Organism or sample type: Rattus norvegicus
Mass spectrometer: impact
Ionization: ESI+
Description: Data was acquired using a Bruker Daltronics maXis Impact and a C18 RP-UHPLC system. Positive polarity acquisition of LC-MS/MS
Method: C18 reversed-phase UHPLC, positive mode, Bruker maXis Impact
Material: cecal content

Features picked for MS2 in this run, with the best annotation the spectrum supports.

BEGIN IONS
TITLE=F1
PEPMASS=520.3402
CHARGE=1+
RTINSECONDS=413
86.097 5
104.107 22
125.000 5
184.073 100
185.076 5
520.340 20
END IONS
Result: Fragments are those of a lysophosphatidylcholine. Mass fits LPC 18:2, C26H50NO7P, as [M+H]+.

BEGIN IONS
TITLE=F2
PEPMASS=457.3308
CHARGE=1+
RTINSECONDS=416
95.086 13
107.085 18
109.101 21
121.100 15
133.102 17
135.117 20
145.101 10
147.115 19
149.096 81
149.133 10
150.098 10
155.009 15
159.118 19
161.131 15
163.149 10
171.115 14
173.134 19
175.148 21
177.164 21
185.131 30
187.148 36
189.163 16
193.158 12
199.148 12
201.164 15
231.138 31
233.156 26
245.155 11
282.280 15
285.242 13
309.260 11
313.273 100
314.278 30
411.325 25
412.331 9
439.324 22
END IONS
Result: Composition C29H45O4+; not identified further.

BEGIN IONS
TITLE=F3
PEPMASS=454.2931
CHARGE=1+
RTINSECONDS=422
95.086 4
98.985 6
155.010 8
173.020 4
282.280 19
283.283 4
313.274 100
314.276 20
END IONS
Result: Level 3: LPE 16:0 | C21H44NO7P | [M+H]+.

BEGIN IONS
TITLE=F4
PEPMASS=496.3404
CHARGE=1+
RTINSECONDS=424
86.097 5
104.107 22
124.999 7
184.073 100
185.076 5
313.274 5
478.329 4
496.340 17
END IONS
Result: Lipid: LPC 16:0 (C24H50NO7P, [M+H]+).

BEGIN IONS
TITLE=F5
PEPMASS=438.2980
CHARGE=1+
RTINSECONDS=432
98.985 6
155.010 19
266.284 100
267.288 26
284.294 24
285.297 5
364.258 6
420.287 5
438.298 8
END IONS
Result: Level 3: C21H44NO6P | [M+H]+ | LPE O-16:1 or isomer. Double-bond position and branching are not determined. Compound class: ether lysophosphatidylethanolamine.

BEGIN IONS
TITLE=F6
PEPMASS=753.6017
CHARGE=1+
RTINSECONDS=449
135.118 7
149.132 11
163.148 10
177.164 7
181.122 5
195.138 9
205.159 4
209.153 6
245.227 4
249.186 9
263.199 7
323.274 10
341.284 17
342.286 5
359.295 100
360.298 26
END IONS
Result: Composition C48H81O6+; not identified further. Likely class: Steroids and steroid derivatives.

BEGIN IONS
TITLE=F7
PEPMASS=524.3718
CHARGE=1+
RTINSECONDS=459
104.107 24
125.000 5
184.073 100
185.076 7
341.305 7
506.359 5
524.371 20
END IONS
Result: Fragments are those of a lysophosphatidylcholine. Mass fits LPC 18:0, C26H54NO7P, as [M+H]+.

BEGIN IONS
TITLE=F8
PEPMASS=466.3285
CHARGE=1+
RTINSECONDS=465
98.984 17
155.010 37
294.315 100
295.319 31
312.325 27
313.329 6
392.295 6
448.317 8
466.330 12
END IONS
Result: Ion C23H49NO6P+, likely [M+H]+ of C23H48NO6P; structure open. Likely class: Glycerophospholipids.
Possible structures for C23H48NO6P [M+H]+ (probability): CCCCCCCCC=CCCCCCCCCNCCOP(=O)(O)OCC(O)CO (in silico) (9%); something else (91%)
